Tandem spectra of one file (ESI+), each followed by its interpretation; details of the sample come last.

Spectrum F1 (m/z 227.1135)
Major [20-100%]: 110.071 [C5H8N3+ histidine immonium] / 156.077 [C6H10N3O2+ from *NC(Cc1cnc[nH]1)C(=O)O]
Minor [0-20%]: 83.061 [C4H7N2+ from *Cc1cnc[nH]1] / 93.044 [C5H5N2+ (C4H10N2O3 lost)] / 95.061 [C5H7N2+ (C4H8N2O3 lost)] / 111.075 / 122.072 [C6H8N3+ (C3H7NO3 lost)] / 152.081 / 164.082 [C8H10N3O+ (CH5NO2 lost)] / 181.110 / 210.086
Call: Carnosine, C9H14N4O3, [M+H]+, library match (level 2). SMILES NCCC(=O)NC(Cc1cnc[nH]1)C(=O)O A positional isomer or stereoisomer could give the same spectrum. Compound class: Organic acids and derivatives > Peptidomimetics. Retention time: 12 s.

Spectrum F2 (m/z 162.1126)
Major [20-100%]: 85.029 [C4H5O2+ (C3H11NO lost)] / 102.092 [C5H12NO+ (C2H4O2 lost)] / 103.039 [C4H7O3+ (C3H9N lost)] / 162.112 [C7H16NO3+ precursor]
Minor [0-20%]: 58.067 / 60.082 / 83.050 / 95.060 / 101.060 [C5H9O2+ (C2H7NO lost)] / 109.075 / 110.070 / 110.086 / 138.116 / 160.133
Call: Composition C7H16NO3+; not identified further. Estimated probability 1.00. Retention time: 16 s.

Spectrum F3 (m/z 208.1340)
Major [20-100%]: 103.055 [C8H7+ (C4H11NO2 lost)] / 121.064 [C8H9O+ (C4H9NO lost)]
Minor [0-20%]: 84.081 [C5H10N+ (C7H8O2 lost)] / 91.055 [C7H7+ (C5H11NO2 lost)] / 93.070 [C7H9+ (C5H9NO2 lost)] / 102.045 / 110.073 / 122.068 / 146.064 / 166.054
Call: Composition C12H18NO2+; not identified further. Estimated probability 1.00. Retention time: 29 s.

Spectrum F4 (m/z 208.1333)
Major [20-100%]: 103.054 [C8H7+ (C4H11NO2 lost)] / 121.064 [C8H9O+ (C4H9NO lost)]
Minor [0-20%]: 91.054 [C7H7+ (C5H11NO2 lost)] / 93.070 [C7H9+ (C5H9NO2 lost)] / 122.068
Call: Composition C12H18NO2+; not identified further. Estimated probability 1.00. Retention time: 32 s.

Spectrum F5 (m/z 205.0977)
Major [20-100%]: 115.054 [C9H7+ (C2H6N2O2 lost)] / 118.065 [C8H8N+ from *c1c[nH]c2ccccc12] / 142.065 [C10H8N+ (CH5NO2 lost)] / 143.072 / 144.081 [C10H10N+ (CH3NO2 lost)] / 146.060 [C9H8NO+ (C2H5NO lost)] / 159.093
Minor [0-20%]: 91.054 [C7H7+ (C4H6N2O2 lost)] / 117.060 / 130.066 [C9H8N+ indolylmethyl (quinolinium)] / 132.081 [C9H10N+ from *Cc1c[nH]c2ccccc12] / 145.081 / 147.065 / 155.056 / 160.075 / 170.060 [C11H8NO+ (H2O + NH3 lost)] / 188.069
Call: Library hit: Tryptophan; C11H12N2O2; [M+H]+; NC(Cc1c[nH]c2ccccc12)C(=O)O. Belongs to Organoheterocyclic compounds / Indoles and derivatives. Retention time: 52 s.

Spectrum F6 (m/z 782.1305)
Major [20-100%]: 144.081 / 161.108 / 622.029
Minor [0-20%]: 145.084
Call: Not annotated. Retention time: 73 s.

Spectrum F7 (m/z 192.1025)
Major [20-100%]: 134.060 [C8H8NO+ (C3H6O lost)] / 150.091 [C9H12NO+ (C2H2O lost)] / 192.102 [C11H14NO2+ precursor]
Minor [0-20%]: 106.064 / 107.047 / 108.080 [C7H10N+ (C4H4O2 lost)] / 122.059 [C7H8NO+ (C4H6O lost)] / 135.044 [C8H7O2+ (C3H7N lost)] / 149.087 / 151.093 / 164.070 [C9H10NO2+ (C2H4 lost)] / 181.074
Call: Composition C11H14NO2+; not identified further. Class: Pyridines and derivatives. Estimated probability 1.00. Retention time: 160 s.

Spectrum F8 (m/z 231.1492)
Major [20-100%]: 103.055 [C8H7+ (C6H12N2O lost)] / 111.091 [C6H11N2+ (C8H8O lost)] / 121.065 [C8H9O+ (C6H10N2 lost)] / 231.150 [C14H19N2O+ precursor]
Minor [0-20%]: 91.054 [C7H7+ (C7H12N2O lost)] / 93.070 [C7H9+ (C7H10N2O lost)] / 104.058 / 122.069
Call: Composition C14H19N2O+; not identified further. Estimated probability 0.99. Retention time: 191 s.

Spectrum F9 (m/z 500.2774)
Major [20-100%]: 131.085 [C10H11+] / 359.259 [C23H35O3+ (C2H8NO4P lost)] / 360.262
Minor [0-20%]: 81.069 [C6H9+] / 91.055 [C7H7+] / 93.071 [C7H9+] / 105.070 [C8H9+] / 109.101 [C8H13+] / 117.069 [C9H9+] / 119.084 / 121.100 / 123.080 / 129.055 [C6H9O3+] / 129.071 [C10H9+] / 133.102 [C10H13+] / 143.086 [C11H11+] / 145.102 [C11H13+] / 147.118 [C11H15+] / 159.117 [C12H15+] / 173.130 / 201.162 / 328.265 [C22H34NO+ (C3H9O6P lost)]
Call: [M+H]+ of LPE 20:5, C25H42NO7P (rule-based lipid annotation). Retention time: 384 s.

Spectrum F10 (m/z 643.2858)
Major [20-100%]: 283.019 [C6H13NaO9P+] / 643.285 [C29H49NaO12P+ precursor]
Minor [0-20%]: 129.054 / 203.052 / 203.181 / 265.008 [C6H11NaO8P+] / 284.023 / 361.276 [C23H37O3+] / 362.278
Call: [M+Na]+ of LPI 20:4, C29H49O12P. Estimated probability 0.90. Retention time: 387 s.

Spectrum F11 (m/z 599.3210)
Major [20-100%]: 339.290 [C21H39O3+] / 340.294
Minor [0-20%]: 98.984 [H4O4P+] / 155.010 [C3H8O5P+] / 173.022 / 261.038 / 265.253 [C18H33O+] / 335.075 / 341.297
Call: Likely formula C27H51O12P ([M+H]+, ion C27H52O12P+). Estimated probability 0.99. Retention time: 411 s.

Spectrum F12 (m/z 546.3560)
Major [20-100%]: 114.091 [C6H12NO+] / 184.074 / 337.275 [C21H37O3+]
Minor [0-20%]: 124.999 [C2H6O4P+] / 132.103 / 185.077 / 207.998 / 338.277 / 339.289 / 459.249 [C23H40O7P+ (C5H13N lost)]
Call: Level 3: LPC 20:3 | C28H52NO7P | [M+H]+. Retention time: 418 s.

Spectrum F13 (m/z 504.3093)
Major [20-100%]: 339.289 [C21H39O3+ (C4H8NO4P lost)] / 363.289 [C23H39O3+ (C2H8NO4P lost)] / 364.293
Minor [0-20%]: 95.086 [C7H11+] / 98.985 / 105.070 [C8H9+] / 107.084 / 120.965 / 121.103 / 133.103 / 149.134 / 164.007 / 184.073 / 289.250 / 332.296 [C22H38NO+ (C3H9O6P lost)] / 333.300 / 340.296 / 361.274 [C23H37O3+ (C2H10NO4P lost)] / 365.298 / 459.252 [C23H40O7P+ (C2H7N lost)] / 460.257 / 502.295
Call: Composition C25H47NO7P+; not identified further. Estimated probability 1.00. Retention time: 420 s.

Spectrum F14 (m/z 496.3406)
Major [20-100%]: 104.107 [C5H14NO+] / 184.073
Minor [0-20%]: 86.097 [C5H12N+] / 125.000 [C2H6O4P+] / 185.077 / 313.274 [C19H37O3+ (C5H14NO4P lost)] / 478.331 [C24H49NO6P+ (H2O lost)] / 496.341 [C24H51NO7P+ precursor]
Call: Lipid: LPC 16:0 (C24H50NO7P, [M+H]+). Retention time: 421 s.

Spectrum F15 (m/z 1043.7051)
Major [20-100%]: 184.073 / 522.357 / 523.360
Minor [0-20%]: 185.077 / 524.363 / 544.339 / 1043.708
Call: Composition C52H105N2O14P2+; not identified further. Estimated probability 0.90. Retention time: 425 s.

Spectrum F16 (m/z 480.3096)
Major [20-100%]: 339.290 [C21H39O3+ (C2H8NO4P lost)] / 340.293
Minor [0-20%]: 155.010 / 184.074 / 265.254 / 308.296 [C20H38NO+ (C3H9O6P lost)] / 309.298 / 341.298
Call: [M+H]+ of LPE 18:1, C23H46NO7P (rule-based lipid annotation). Retention time: 426 s.

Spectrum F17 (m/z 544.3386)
Major [20-100%]: 146.981 [C2H5NaO4P+] / 184.074 / 339.289 / 485.262 [C23H43NaO7P+ (C3H9N lost)]
Minor [0-20%]: 86.098 / 104.107 [C5H14NO+] / 124.998 / 164.991 / 210.968 / 258.107 / 340.293 / 363.286 [C21H40NaO3+ (C5H12NO4P lost)] / 475.216 / 484.248 / 486.263 / 507.212 / 525.221 / 526.234 / 528.351 / 544.337 [C26H52NNaO7P+ precursor]
Call: Composition C26H52NNaO7P+; not identified further. Class: Glycerophospholipids. Estimated probability 0.95. Retention time: 427 s.

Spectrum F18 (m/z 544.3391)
Major [20-100%]: 104.107 [C5H14NO+] / 485.265 [C23H43NaO7P+ (C3H9N lost)] / 486.269 / 544.338 [C26H52NNaO7P+ precursor]
Minor [0-20%]: 146.982 [C2H5NaO4P+] / 184.074 / 339.291 [C21H39O3+] / 340.294 / 487.271
Call: Likely formula C26H52NO7P ([M+Na]+, ion C26H52NNaO7P+). Class: Glycerophospholipids. Estimated probability 0.99. Retention time: 430 s.

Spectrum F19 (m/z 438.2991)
Major [20-100%]: 266.285 [C18H36N+ (C3H9O6P lost)] / 267.287
Minor [0-20%]: 155.011 [C3H8O5P+] / 284.296 [C18H38NO+ (C3H7O5P lost)] / 285.298 / 364.259 / 438.299 [C21H45NO6P+ precursor]
Call: Likely formula C21H44NO6P ([M+H]+, ion C21H45NO6P+). Estimated probability 0.98. Retention time: 430 s.

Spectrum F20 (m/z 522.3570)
Major [20-100%]: 104.107 [C5H14NO+] / 184.074
Minor [0-20%]: 86.097 [C5H12N+] / 125.000 [C2H6O4P+] / 185.077 / 258.111 / 339.290 [C21H39O3+ (C5H14NO4P lost)] / 504.347 [C26H51NO6P+ (H2O lost)] / 522.357 [C26H53NO7P+ precursor]
Call: [M+H]+ of LPC 18:1, C26H52NO7P (rule-based lipid annotation). Retention time: 431 s.

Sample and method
Source given for the study: food metagenome
Mass spectrometer: maXis
Extract: ethanol
Method: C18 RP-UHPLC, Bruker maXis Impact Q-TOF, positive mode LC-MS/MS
Material: food and beverage
Study: Global Foodomics dataset 3500
Keywords: food
